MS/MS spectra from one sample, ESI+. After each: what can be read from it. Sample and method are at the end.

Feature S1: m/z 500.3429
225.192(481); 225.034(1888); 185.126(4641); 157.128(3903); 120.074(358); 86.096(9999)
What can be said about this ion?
The ion is C24H46N5O6+. Likely class: Polypeptides. (p = 0.97). tR 1114 s.
Peak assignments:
  86.096 C5H12N+

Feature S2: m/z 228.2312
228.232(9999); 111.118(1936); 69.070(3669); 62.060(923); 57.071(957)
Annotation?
Likely formula C14H29NO ([M+H]+, ion C14H30NO+). (p = 0.91). tR 872 s.
Peak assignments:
  57.071 C4H9+
  62.060 C2H8NO+
  69.070 C5H9+
  111.118 C8H15+
  228.232 C14H30NO+ (precursor)
Ranked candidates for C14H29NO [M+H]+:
  Tetradecanamide, CCCCCCCCCCCCCC(N)=O: 26%
  none of these: 74%

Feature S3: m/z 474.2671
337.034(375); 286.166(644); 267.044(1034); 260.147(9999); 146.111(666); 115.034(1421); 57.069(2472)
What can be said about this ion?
Unassigned. tR 960 s.

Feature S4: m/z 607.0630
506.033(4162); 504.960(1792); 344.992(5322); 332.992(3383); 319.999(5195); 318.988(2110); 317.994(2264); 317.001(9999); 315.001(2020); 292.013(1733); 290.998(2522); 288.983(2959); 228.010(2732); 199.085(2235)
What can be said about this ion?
Unknown. tR 919 s.

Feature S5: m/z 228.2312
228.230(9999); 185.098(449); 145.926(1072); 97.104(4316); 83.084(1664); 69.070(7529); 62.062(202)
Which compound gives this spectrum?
The ion is C14H30NO+. (p = 1.00). tR 898 s.
Peak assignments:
  69.070 C5H9+
  83.084 C6H11+
  228.230 C14H30NO+ (precursor)

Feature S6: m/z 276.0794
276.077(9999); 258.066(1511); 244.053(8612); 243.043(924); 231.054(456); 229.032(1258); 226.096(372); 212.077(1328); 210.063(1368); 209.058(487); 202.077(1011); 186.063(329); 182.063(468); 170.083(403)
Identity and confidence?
Tentative: Collismycin A (C13H13N3O2S, [M+H]+), n1c(-c2ccccn2)cc(OC)c(SC)c1C=NO, or a close isomer. Class: Pyridines and derivatives. tR 803 s.
Peak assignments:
  210.063 C12H8N3O+
  244.053 C12H10N3OS+
  276.077 C13H14N3O2S+ (precursor)

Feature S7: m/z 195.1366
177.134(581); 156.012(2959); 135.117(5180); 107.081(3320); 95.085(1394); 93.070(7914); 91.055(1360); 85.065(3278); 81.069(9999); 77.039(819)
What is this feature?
The ion is C12H19O2+. (p = 0.99). tR 1070 s.
Peak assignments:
  77.039 C6H5+
  81.069 C6H9+
  85.065 C5H9O+
  91.055 C7H7+
  93.070 C7H9+
  95.085 C7H11+
  135.117 C10H15+

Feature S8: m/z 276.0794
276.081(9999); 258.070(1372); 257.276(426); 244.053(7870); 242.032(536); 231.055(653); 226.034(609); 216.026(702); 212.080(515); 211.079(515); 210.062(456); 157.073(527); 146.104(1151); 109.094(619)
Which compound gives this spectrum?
Formula C13H13N3O2S, ion [M+H]+. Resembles Collismycin A (COc1cc(-c2ccccn2)nc(C=NO)c1SC) but not peak for peak; possibly an isomer. Belongs to Organoheterocyclic compounds / Pyridines and derivatives. tR 907 s.
Peak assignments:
  212.080 C12H10N3O+
  244.053 C12H10N3OS+
  258.070 C13H12N3OS+
  276.081 C13H14N3O2S+ (precursor)

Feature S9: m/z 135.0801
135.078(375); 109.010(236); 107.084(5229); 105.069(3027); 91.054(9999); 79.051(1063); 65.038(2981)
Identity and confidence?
Likely formula C9H10O ([M+H]+, ion C9H11O+). Likely class: Benzene and substituted derivatives. (p = 0.97). tR 1183 s.
Peak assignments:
  65.038 C5H5+
  91.054 C7H7+
  105.069 C8H9+
  107.084 C8H11+
Ranked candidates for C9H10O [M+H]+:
  3,4-Dimethylbenzaldehyde, Cc1ccc(C=O)cc1C: 10%
  2,4-Dimethylbenzaldehyde, Cc1ccc(C=O)c(C)c1: 10%
  none of these: 80%

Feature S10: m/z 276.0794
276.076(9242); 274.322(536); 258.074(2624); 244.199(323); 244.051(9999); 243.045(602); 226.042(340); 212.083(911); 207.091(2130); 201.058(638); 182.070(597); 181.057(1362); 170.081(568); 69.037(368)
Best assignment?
[M+H]+ of C13H13N3O2S. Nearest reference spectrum Collismycin A, c1ccnc(-c2cc(OC)c(SC)c(C=NO)n2)c1; the fit is partial, so an isomer is as likely. (Organoheterocyclic compounds / Pyridines and derivatives). tR 904 s.
Peak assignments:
  182.070 C11H8N3+
  244.051 C12H10N3OS+

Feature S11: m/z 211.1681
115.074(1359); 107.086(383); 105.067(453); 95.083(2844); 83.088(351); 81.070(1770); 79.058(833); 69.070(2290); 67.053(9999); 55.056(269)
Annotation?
The ion is C13H23O2+. (p = 1.00). tR 1333 s.
Peak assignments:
  67.053 C5H7+
  69.070 C5H9+
  81.070 C6H9+
  115.074 C6H11O2+

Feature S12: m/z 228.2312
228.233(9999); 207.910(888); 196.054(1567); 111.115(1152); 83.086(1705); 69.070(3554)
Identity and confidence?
The ion is C14H30NO+. (p = 0.94). tR 857 s.
Peak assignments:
  69.070 C5H9+
  83.086 C6H11+
  228.233 C14H30NO+ (precursor)

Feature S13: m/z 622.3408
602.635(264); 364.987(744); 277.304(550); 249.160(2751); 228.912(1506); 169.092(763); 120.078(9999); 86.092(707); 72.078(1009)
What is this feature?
Unassigned. tR 1066 s.

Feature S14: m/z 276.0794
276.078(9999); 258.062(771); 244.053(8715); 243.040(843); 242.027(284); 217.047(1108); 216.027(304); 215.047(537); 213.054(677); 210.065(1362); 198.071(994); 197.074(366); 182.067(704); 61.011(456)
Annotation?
Formula C13H13N3O2S, ion [M+H]+. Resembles Collismycin A (COc1cc(-c2ccccn2)nc(C=NO)c1SC) but not peak for peak; possibly an isomer. tR 815 s.
Peak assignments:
  61.011 C2H5S+
  210.065 C12H8N3O+
  244.053 C12H10N3OS+
  276.078 C13H14N3O2S+ (precursor)

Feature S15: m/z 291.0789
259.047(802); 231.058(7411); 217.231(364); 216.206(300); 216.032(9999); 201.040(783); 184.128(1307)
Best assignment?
Likely formula C14H14N2O3S ([M+H]+, ion C14H15N2O3S+). (p = 0.95). tR 1118 s.
Peak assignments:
  231.058 C12H11N2OS+

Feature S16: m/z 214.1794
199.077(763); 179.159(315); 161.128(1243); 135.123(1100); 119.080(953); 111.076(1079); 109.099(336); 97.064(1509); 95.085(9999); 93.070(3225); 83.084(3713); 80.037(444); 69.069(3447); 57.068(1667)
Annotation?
The ion is C12H24NO2+. (p = 0.90). tR 1140 s.
Peak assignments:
  57.068 C4H9+
  69.069 C5H9+
  83.084 C6H11+
  93.070 C7H9+
  95.085 C7H11+
  97.064 C6H9O+

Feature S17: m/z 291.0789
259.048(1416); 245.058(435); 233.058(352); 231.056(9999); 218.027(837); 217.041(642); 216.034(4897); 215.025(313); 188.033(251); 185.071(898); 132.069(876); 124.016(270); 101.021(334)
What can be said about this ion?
Likely formula C14H14N2O3S ([M+H]+, ion C14H15N2O3S+). (p = 0.93). tR 1143 s.
Peak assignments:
  185.071 C11H9N2O+
  217.041 C11H9N2OS+
  218.027 C11H8NO2S+
  231.056 C12H11N2OS+

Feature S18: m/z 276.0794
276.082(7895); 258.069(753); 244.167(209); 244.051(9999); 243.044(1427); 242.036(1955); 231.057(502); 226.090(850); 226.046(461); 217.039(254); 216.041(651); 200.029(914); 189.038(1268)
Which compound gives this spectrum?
C13H13N3O2S, [M+H]+: Collismycin A or an isomer (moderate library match). COc1cc(-c2ccccn2)nc(C=NO)c1SC. Class: Organoheterocyclic compounds > Pyridines and derivatives. tR 880 s.
Peak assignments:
  231.057 C12H11N2OS+
  242.036 C12H8N3OS+
  244.051 C12H10N3OS+
  258.069 C13H12N3OS+
  276.082 C13H14N3O2S+ (precursor)

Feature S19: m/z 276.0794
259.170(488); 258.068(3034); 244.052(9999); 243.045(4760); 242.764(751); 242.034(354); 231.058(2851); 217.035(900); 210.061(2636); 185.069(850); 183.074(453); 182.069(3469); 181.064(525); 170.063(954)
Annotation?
Level 3: C13H13N3O2S | [M+H]+ | Collismycin A or isomer | COc1cc(-c2ccccn2)nc(C=NO)c1SC. tR 1082 s.
Peak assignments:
  182.069 C11H8N3+
  231.058 C12H11N2OS+
  244.052 C12H10N3OS+
  258.068 C13H12N3OS+

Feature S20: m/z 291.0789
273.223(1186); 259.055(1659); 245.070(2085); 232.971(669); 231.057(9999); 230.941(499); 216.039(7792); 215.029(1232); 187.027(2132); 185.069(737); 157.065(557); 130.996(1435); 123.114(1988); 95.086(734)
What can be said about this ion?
Likely formula C14H14N2O3S ([M+H]+, ion C14H15N2O3S+). (p = 0.91). tR 1120 s.
Peak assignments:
  95.086 C7H11+
  157.065 C11H9O+
  185.069 C11H9N2O+
  215.029 C11H7N2OS+
  231.057 C12H11N2OS+
  259.055 C13H11N2O2S+

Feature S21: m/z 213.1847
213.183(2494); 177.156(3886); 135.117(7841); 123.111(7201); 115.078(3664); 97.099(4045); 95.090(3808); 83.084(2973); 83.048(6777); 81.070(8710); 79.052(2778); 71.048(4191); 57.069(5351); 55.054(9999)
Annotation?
The ion is C13H25O2+. (p = 0.98). tR 1337 s.
Peak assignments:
  55.054 C4H7+
  57.069 C4H9+
  71.048 C4H7O+
  79.052 C6H7+
  81.070 C6H9+
  83.048 C5H7O+
  83.084 C6H11+
  97.099 C7H13+
  135.117 C10H15+
  213.183 C13H25O2+ (precursor)

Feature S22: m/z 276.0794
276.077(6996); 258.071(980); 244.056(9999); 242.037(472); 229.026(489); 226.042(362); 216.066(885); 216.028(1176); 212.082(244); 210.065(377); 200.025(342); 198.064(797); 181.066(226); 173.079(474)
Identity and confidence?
[M+H]+ of C13H13N3O2S. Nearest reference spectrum Collismycin A, COc1cc(-c2ccccn2)nc(C=NO)c1SC; the fit is partial, so an isomer is as likely. Compound class: Pyridines and derivatives. tR 893 s.
Peak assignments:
  198.064 C11H8N3O+
  210.065 C12H8N3O+
  212.082 C12H10N3O+
  226.042 C12H8N3S+
  242.037 C12H8N3OS+
  244.056 C12H10N3OS+
  258.071 C13H12N3OS+
  276.077 C13H14N3O2S+ (precursor)

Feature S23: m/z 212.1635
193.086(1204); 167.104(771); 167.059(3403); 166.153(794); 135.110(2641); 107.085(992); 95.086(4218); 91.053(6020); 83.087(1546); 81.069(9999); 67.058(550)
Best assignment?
The ion is C12H22NO2+. (p = 0.90). tR 1073 s.
Peak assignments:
  81.069 C6H9+
  91.053 C7H7+
  95.086 C7H11+
  107.085 C8H11+

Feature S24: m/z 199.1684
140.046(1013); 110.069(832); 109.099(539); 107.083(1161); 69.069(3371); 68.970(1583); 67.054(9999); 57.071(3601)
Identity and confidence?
The ion is C12H23O2+. (p = 1.00). tR 1165 s.
Peak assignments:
  57.071 C4H9+
  67.054 C5H7+
  69.069 C5H9+
  109.099 C8H13+

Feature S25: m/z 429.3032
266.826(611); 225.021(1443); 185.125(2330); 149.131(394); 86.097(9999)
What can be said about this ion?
No confident match or formula. tR 1238 s.

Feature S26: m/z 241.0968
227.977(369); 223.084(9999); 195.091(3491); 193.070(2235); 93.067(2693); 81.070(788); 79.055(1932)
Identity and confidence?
Likely formula C14H12N2O2 ([M+H]+, ion C14H13N2O2+). (p = 0.94). tR 1068 s.
Peak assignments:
  79.055 C6H7+
  81.070 C6H9+
  195.091 C13H11N2+
  223.084 C14H11N2O+
Ranked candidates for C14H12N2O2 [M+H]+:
  O=C(O)CCc1nccc2c1[nH]c1ccccc12: 16%
  none of these: 84%

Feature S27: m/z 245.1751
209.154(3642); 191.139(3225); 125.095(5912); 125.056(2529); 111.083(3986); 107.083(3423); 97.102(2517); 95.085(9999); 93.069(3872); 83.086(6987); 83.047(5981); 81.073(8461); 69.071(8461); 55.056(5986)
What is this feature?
The ion is C13H25O4+. (p = 0.98). tR 1223 s.
Peak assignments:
  55.056 C4H7+
  69.071 C5H9+
  83.086 C6H11+
  93.069 C7H9+
  95.085 C7H11+
  97.102 C7H13+
  125.095 C8H13O+
  209.154 C13H21O2+
Ranked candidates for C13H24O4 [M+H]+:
  ethyl homononactate, CCOC(=O)C(C)C1CCC(CC(O)CC)O1: 11%
  12-methoxy-12-oxododecanoic acid, COC(=O)CCCCCCCCCCC(=O)O: 9%
  Trihomononactic acid, CCCC(O)C(C)C1CCC(C(C)C(=O)O)O1: 7%
  Brassylic acid, O=C(O)CCCCCCCCCCCC(=O)O: 5%
  none of these: 68%

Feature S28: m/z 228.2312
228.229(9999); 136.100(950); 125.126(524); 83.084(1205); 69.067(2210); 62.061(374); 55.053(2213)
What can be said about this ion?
Likely formula C14H29NO ([M+H]+, ion C14H30NO+). (p = 0.92). tR 870 s.
Peak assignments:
  55.053 C4H7+
  62.061 C2H8NO+
  83.084 C6H11+
  228.229 C14H30NO+ (precursor)
Ranked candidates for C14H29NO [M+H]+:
  2-(cyclododecylamino)ethanol, OCCNC1CCCCCCCCCCC1: 19%
  none of these: 81%

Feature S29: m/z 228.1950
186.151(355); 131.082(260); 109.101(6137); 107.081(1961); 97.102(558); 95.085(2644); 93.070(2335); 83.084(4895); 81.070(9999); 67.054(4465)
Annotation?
The ion is C13H26NO2+. (p = 1.00). tR 1354 s.
Peak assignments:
  67.054 C5H7+
  81.070 C6H9+
  83.084 C6H11+
  93.070 C7H9+
  95.085 C7H11+
  97.102 C7H13+
  109.101 C8H13+

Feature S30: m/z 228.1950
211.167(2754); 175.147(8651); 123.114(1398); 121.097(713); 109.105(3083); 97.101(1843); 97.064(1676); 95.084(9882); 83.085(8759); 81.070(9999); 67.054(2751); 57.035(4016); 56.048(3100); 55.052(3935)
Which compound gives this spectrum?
The ion is C13H26NO2+. (p = 1.00). tR 1314 s.
Peak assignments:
  55.052 C4H7+
  56.048 C3H6N+
  57.035 C3H5O+
  67.054 C5H7+
  81.070 C6H9+
  83.085 C6H11+
  95.084 C7H11+
  97.064 C6H9O+
  97.101 C7H13+
  175.147 C13H19+
  211.167 C13H23O2+

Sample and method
Sample origin: Streptomyces sp.
Acquired on: 6530A Q-TOF LC/MS
Preparation in this study: Bacterial extracts at 300 ng/uL, 2 uL injection, reverse phase C18 LC, positive electrospray ionization on an Agilent 6530A Q-TOF.
This injection: latitude and longitude as deposited: 26.59 N, 102.03 W
Data set: Mexican Actinobacterial Isolates
MassIVE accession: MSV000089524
